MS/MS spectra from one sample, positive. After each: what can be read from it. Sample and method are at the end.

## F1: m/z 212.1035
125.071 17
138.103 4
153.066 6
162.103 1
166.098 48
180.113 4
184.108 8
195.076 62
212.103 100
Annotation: Peaks explained: 195.076 C9H11N2O3+, 184.108 C8H14N3O2+, 166.098 C8H12N3O+, 125.071 C6H9N2O+. The ion is C9H14N3O3+. Elutes at 69 s.

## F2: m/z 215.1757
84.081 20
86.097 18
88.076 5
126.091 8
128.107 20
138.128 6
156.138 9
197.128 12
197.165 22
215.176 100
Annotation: Fragment formulas: 197.165 C11H21N2O+, 128.107 C7H14NO+, 86.097 C5H12N+, 84.081 C5H10N+. Likely formula C11H22N2O2 ([M+H]+, ion C11H23N2O2+). Elutes at 69 s.
Structure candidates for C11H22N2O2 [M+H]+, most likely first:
  0.09 CCCC(=O)NCCCCCNC(C)=O (in silico)
  0.03 CC(=O)NCCCCCNC(C)C(C)=O (in silico)
  0.88 something else

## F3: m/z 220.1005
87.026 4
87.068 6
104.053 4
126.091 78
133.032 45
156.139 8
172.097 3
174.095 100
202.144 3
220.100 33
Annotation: Assigned ions: 174.095 C8H16NOS+, 126.091 C7H12NO+. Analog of N-lactoyl-Methionine (CSCCC(NC(=O)C(C)O)C(=O)O); mass difference -1.9793, +CH2 -O. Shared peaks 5, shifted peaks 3. So [M+H]+ of C9H17NO3S. The scaffold is a hypothesis. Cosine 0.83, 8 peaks. Elutes at 70 s.

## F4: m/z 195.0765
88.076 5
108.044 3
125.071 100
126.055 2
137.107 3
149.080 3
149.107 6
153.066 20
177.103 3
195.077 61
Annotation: Fragment formulas: 153.066 C7H9N2O2+, 125.071 C6H9N2O+. The ion is C9H11N2O3+. Elutes at 70 s.

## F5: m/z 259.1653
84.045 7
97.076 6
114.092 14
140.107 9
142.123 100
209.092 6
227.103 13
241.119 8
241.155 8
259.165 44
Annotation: Likely formula C12H22N2O4 ([M+H]+, ion C12H23N2O4+). Elutes at 71 s.

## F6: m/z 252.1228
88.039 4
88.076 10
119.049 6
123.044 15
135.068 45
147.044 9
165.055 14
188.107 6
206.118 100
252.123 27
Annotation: Assigned ions: 206.118 C12H16NO2+, 123.044 C7H7O2+. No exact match. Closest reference: a known compound, CC(CO)NC(Cc1ccc(O)cc1)C(=O)O ([M+H]+ 240.1230), shifted by +12.0000 (+C). 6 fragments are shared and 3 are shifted. Formula C13H17NO4, [M+H]+. The scaffold is a hypothesis. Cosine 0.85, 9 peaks. Elutes at 71 s.

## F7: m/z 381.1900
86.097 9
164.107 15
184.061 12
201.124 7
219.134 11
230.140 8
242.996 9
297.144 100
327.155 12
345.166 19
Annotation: No annotation. Elutes at 71 s.

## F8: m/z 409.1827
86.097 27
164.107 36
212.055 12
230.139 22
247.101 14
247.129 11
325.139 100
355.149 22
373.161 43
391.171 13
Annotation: Peaks explained: 373.161 C16H25N2O8+, 355.149 C16H23N2O7+, 325.139 C15H21N2O6+, 230.139 C11H20NO4+, 164.107 C10H14NO+, 86.097 C5H12N+. Likely formula C16H28N2O10 ([M+H]+, ion C16H29N2O10+). Elutes at 72 s.
Structure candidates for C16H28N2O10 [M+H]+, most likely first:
  0.24 N-(1-deoxyfructos-1-yl)-isoleucyl-aspartate, CCC(C)C(NCC1(O)OCC(O)C(O)C1O)C(=O)NC(CC(=O)O)C(=O)O
  0.04 CC(C)CC(NCC(=O)C(O)C(O)C(O)CO)C(=O)NC(CC(=O)O)C(=O)O (in silico)
  0.72 something else

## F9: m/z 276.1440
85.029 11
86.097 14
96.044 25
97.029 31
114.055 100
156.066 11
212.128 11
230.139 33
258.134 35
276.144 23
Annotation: Assigned ions: 258.134 C12H20NO5+, 230.139 C11H20NO4+, 114.055 C5H8NO2+. The ion is C12H22NO6+. Elutes at 72 s.

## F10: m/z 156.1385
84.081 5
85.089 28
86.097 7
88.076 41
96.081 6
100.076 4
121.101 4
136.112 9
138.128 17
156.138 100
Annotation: The ion is C9H18NO+. Elutes at 73 s.

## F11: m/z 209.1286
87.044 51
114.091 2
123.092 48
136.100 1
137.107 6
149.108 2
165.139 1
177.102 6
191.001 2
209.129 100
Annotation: Peaks explained: 123.092 C7H11N2+, 87.044 C4H7O2+. The ion is C11H17N2O2+. Elutes at 74 s.

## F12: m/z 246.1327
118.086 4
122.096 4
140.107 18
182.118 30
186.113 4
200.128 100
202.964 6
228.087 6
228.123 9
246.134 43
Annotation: Fragment formulas: 200.128 C10H18NO3+, 182.118 C10H16NO2+. Level 3: related to the [M+H]+ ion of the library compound, CCNC(CCC(=O)O)C(=O)O, with +C4H6O (+70.0419 Da). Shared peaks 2, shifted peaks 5. Ion C11H20NO5+, neutral C11H19NO5. The formula is firmer than the structure. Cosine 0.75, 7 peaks. Elutes at 74 s.

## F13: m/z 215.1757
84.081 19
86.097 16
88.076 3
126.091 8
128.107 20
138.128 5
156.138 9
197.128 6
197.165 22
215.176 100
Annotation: Fragment formulas: 197.165 C11H21N2O+, 156.138 C9H18NO+, 128.107 C7H14NO+, 126.091 C7H12NO+, 86.097 C5H12N+, 84.081 C5H10N+. Likely formula C11H22N2O2 ([M+H]+, ion C11H23N2O2+). Class: Carboxylic acids and derivatives. Elutes at 74 s.
Structure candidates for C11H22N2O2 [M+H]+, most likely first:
  0.09 CCCC(=O)NCCCCCNC(C)=O (in silico)
  0.03 CC(=O)NCCCCCNC(C)C(C)=O (in silico)
  0.88 something else

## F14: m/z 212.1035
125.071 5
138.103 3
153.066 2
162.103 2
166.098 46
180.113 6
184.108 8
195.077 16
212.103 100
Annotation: Fragment formulas: 195.077 C9H11N2O3+, 166.098 C8H12N3O+. Likely formula C9H13N3O3 ([M+H]+, ion C9H14N3O3+). Class: Carboxylic acids and derivatives. Elutes at 74 s.

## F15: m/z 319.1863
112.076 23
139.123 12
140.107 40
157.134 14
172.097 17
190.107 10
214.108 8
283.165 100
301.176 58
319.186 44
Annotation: Fragment formulas: 301.176 C14H25N2O5+, 283.165 C14H23N2O4+, 140.107 C8H14NO+. Likely formula C14H26N2O6 ([M+H]+, ion C14H27N2O6+). Elutes at 75 s.

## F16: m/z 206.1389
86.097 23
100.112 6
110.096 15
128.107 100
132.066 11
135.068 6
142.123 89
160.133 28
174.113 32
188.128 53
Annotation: Main product ions: 142.123 C8H16NO+, 128.107 C7H14NO+. Likely formula C9H19NO4 ([M+H]+, ion C9H20NO4+). Elutes at 76 s.
Structure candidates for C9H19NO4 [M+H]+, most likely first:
  0.24 CC(C)CC(NC(C)C(O)O)C(=O)O
  0.76 something else

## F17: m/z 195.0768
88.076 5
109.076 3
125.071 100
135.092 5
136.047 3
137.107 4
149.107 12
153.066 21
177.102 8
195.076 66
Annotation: The ion is C9H11N2O3+. Elutes at 76 s.

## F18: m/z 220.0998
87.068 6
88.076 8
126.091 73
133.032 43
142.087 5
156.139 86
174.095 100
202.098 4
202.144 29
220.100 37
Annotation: Main product ions: 174.095 C8H16NOS+, 156.139 C9H18NO+, 142.087 C7H12NO2+, 133.032 C5H9O2S+, 126.091 C7H12NO+, 88.076 C4H10NO+. Likely formula C9H17NO3S ([M+H]+, ion C9H18NO3S+). Class: Carboxylic acids and derivatives. Elutes at 76 s.
Structure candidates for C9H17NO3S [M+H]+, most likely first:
  0.17 CSCCC(NC(C)C(C)=O)C(=O)O (in silico)
  0.05 4-methylsulfanyl-2-(2-oxobutylamino)butanoic acid, CCC(=O)CNC(CCSC)C(=O)O
  0.78 something else

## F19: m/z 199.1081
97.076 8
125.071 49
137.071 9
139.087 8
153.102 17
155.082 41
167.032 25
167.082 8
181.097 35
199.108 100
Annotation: Assigned ions: 181.097 C9H13N2O2+, 155.082 C7H11N2O2+, 153.102 C8H13N2O+, 125.071 C6H9N2O+. The ion is C9H15N2O3+. Elutes at 77 s.

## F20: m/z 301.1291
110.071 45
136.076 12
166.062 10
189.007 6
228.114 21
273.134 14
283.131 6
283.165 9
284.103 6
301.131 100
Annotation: Peaks explained: 273.134 C14H17N4O2+, 228.114 C13H14N3O+, 136.076 C8H10NO+, 110.071 C5H8N3+. The ion is C15H17N4O3+. Elutes at 77 s.
Structure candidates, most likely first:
  0.24 YH dipeptide, NC(Cc1ccc(O)cc1)C(=O)NC(Cc1cnc[nH]1)C(=O)O as [M+H-H2O]+
  0.05 histidyltyrosine, NC(Cc1cnc[nH]1)C(=O)NC(Cc1ccc(O)cc1)C(=O)O as [M+H-H2O]+
  0.03 O=C1NC(Cc2cnc[nH]2)C(=O)NC1Cc1ccc(O)cc1 as [M+H]+ (in silico)
  0.68 something else

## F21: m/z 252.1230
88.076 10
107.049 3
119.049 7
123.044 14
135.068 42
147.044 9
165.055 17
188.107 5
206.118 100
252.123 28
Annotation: Fragments: 206.118 C12H16NO2+, 165.055 C9H9O3+, 147.044 C9H7O2+, 123.044 C7H7O2+, 119.049 C8H7O+, 88.076 C4H10NO+. Likely formula C13H17NO4 ([M+H]+, ion C13H18NO4+). Elutes at 77 s.
Structure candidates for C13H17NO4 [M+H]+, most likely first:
  0.17 CC(=O)C(C)NC(Cc1ccc(O)cc1)C(=O)O (in silico)
  0.03 CC(C)(C=O)NC(Cc1ccc(O)cc1)C(=O)O (in silico)
  0.80 something else

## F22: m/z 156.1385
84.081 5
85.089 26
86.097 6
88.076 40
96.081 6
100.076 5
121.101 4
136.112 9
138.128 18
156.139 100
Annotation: Fragment formulas: 138.128 C9H16N+, 96.081 C6H10N+, 88.076 C4H10NO+, 86.097 C5H12N+. The ion is C9H18NO+. Elutes at 79 s.

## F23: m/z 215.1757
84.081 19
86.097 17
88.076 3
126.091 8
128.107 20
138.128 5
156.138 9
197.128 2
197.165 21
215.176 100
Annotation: Fragment formulas: 197.165 C11H21N2O+, 128.107 C7H14NO+, 86.097 C5H12N+, 84.081 C5H10N+. Likely formula C11H22N2O2 ([M+H]+, ion C11H23N2O2+). Elutes at 80 s.
Structure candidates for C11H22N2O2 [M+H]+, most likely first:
  0.09 CCCC(=O)NCCCCCNC(C)=O (in silico)
  0.03 CC(=O)NCCCCCNC(C)C(C)=O (in silico)
  0.88 something else

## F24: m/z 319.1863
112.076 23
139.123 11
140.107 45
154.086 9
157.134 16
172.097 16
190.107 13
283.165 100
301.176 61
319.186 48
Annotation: Fragments: 301.176 C14H25N2O5+, 283.165 C14H23N2O4+, 172.097 C8H14NO3+, 157.134 C8H17N2O+, 140.107 C8H14NO+, 112.076 C6H10NO+. Likely formula C14H26N2O6 ([M+H]+, ion C14H27N2O6+). Elutes at 80 s.

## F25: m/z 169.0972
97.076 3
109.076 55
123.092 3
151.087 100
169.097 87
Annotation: Fragments: 151.087 C8H11N2O+, 109.076 C6H9N2+. Likely formula C8H12N2O2 ([M+H]+, ion C8H13N2O2+). Elutes at 80 s.

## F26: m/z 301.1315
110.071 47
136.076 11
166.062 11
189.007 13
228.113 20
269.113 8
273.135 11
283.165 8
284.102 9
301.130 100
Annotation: Fragment formulas: 284.102 C15H14N3O3+, 273.135 C14H17N4O2+, 228.113 C13H14N3O+, 166.062 C7H8N3O2+, 136.076 C8H10NO+, 110.071 C5H8N3+. The ion is C15H17N4O3+. Elutes at 81 s.
Structure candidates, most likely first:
  0.24 YH dipeptide, NC(Cc1ccc(O)cc1)C(=O)NC(Cc1cnc[nH]1)C(=O)O as [M+H-H2O]+
  0.05 histidyltyrosine, NC(Cc1cnc[nH]1)C(=O)NC(Cc1ccc(O)cc1)C(=O)O as [M+H-H2O]+
  0.03 O=C1NC(Cc2cnc[nH]2)C(=O)NC1Cc1ccc(O)cc1 as [M+H]+ (in silico)
  0.68 something else

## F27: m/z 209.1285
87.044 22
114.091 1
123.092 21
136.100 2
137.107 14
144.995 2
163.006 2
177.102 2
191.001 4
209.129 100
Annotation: Peaks explained: 123.092 C7H11N2+, 87.044 C4H7O2+. The ion is C11H17N2O2+. Elutes at 81 s.
Structure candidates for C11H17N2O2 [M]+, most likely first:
  0.13 CC(=O)OCC[n+]1ccc(N(C)C)cc1 (in silico)
  0.03 CN(C)c1cc[n+](CCCC(=O)O)cc1 (in silico)
  0.84 something else

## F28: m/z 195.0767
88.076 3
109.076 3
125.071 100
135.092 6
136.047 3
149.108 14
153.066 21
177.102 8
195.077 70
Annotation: Main product ions: 153.066 C7H9N2O2+, 125.071 C6H9N2O+. The ion is C9H11N2O3+. Elutes at 82 s.

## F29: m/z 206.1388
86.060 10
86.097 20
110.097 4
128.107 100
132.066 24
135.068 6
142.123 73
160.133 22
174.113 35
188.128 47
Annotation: Fragments: 142.123 C8H16NO+, 128.107 C7H14NO+. Likely formula C9H19NO4 ([M+H]+, ion C9H20NO4+). Elutes at 82 s.
Structure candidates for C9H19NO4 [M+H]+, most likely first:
  0.24 CC(C)CC(NC(C)C(O)O)C(=O)O
  0.76 something else

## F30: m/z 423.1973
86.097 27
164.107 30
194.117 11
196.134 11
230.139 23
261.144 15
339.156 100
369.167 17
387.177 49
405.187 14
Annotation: Assigned ions: 387.177 C17H27N2O8+, 339.156 C16H23N2O6+, 164.107 C10H14NO+, 86.097 C5H12N+. Likely formula C17H30N2O10 ([M+H]+, ion C17H31N2O10+). Elutes at 82 s.
Structure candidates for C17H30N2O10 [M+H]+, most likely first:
  0.14 CC(C)CC(NCC(=O)C(O)C(O)C(O)CO)C(=O)NC(CCC(=O)O)C(=O)O (in silico)
  0.05 N-Fructosyl isoleucylglutamate, CCC(C)C(NCC1(O)OCC(O)C(O)C1O)C(=O)NC(CCC(=O)O)C(=O)O
  0.03 CCC(C)C(NCC(=O)C(O)C(O)C(O)CO)C(=O)NC(CCC(=O)O)C(=O)O (in silico)
  0.78 something else

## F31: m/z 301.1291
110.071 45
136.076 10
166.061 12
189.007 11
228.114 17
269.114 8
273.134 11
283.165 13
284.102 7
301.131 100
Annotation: Fragments: 273.134 C14H17N4O2+, 228.114 C13H14N3O+, 166.061 C7H8N3O2+, 110.071 C5H8N3+. The ion is C15H17N4O3+. Elutes at 83 s.
Structure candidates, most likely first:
  0.24 YH dipeptide, NC(Cc1ccc(O)cc1)C(=O)NC(Cc1cnc[nH]1)C(=O)O as [M+H-H2O]+
  0.05 histidyltyrosine, NC(Cc1cnc[nH]1)C(=O)NC(Cc1ccc(O)cc1)C(=O)O as [M+H-H2O]+
  0.03 O=C1NC(Cc2cnc[nH]2)C(=O)NC1Cc1ccc(O)cc1 as [M+H]+ (in silico)
  0.68 something else

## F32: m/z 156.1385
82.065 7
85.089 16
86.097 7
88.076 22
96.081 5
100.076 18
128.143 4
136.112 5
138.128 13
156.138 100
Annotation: The ion is C9H18NO+. Elutes at 84 s.

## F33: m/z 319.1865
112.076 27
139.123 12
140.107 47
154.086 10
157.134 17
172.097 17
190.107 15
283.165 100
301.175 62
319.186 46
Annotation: Assigned ions: 301.175 C14H25N2O5+, 283.165 C14H23N2O4+. Likely formula C14H26N2O6 ([M+H]+, ion C14H27N2O6+). Elutes at 85 s.

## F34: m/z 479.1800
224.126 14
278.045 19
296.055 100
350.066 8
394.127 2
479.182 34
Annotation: No annotation. Elutes at 86 s.

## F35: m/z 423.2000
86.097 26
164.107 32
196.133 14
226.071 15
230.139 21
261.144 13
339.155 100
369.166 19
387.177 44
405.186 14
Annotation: Assigned ions: 387.177 C17H27N2O8+, 339.155 C16H23N2O6+. Likely formula C17H30N2O10 ([M+H]+, ion C17H31N2O10+). Elutes at 86 s.
Structure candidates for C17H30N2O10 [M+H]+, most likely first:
  0.14 CC(C)CC(NCC(=O)C(O)C(O)C(O)CO)C(=O)NC(CCC(=O)O)C(=O)O (in silico)
  0.05 N-Fructosyl isoleucylglutamate, CCC(C)C(NCC1(O)OCC(O)C(O)C1O)C(=O)NC(CCC(=O)O)C(=O)O
  0.03 CCC(C)C(NCC(=O)C(O)C(O)C(O)CO)C(=O)NC(CCC(=O)O)C(=O)O (in silico)
  0.78 something else

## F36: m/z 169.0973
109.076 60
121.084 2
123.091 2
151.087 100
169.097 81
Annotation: Main product ions: 151.087 C8H11N2O+, 109.076 C6H9N2+. Likely formula C8H12N2O2 ([M+H]+, ion C8H13N2O2+). Elutes at 86 s.

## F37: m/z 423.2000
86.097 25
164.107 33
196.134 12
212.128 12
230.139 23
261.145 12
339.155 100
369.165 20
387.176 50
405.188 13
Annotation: Main product ions: 387.176 C17H27N2O8+, 339.155 C16H23N2O6+, 164.107 C10H14NO+. Likely formula C17H30N2O10 ([M+H]+, ion C17H31N2O10+). Class: Carboxylic acids and derivatives. Elutes at 86 s.
Structure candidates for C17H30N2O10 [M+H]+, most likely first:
  0.14 CC(C)CC(NCC(=O)C(O)C(O)C(O)CO)C(=O)NC(CCC(=O)O)C(=O)O (in silico)
  0.05 N-Fructosyl isoleucylglutamate, CCC(C)C(NCC1(O)OCC(O)C(O)C1O)C(=O)NC(CCC(=O)O)C(=O)O
  0.03 CCC(C)C(NCC(=O)C(O)C(O)C(O)CO)C(=O)NC(CCC(=O)O)C(=O)O (in silico)
  0.78 something else

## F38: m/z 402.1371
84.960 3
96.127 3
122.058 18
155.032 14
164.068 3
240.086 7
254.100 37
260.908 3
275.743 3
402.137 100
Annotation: No confident match or formula. Elutes at 87 s.

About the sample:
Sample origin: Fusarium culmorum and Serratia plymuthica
MS platform: Q-Exactive
Preparation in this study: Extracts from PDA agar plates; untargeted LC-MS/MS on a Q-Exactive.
Sample: medium: PDA agar; treatment: co-culture interaction zone
Study: Fusarium - Serratia Interaction
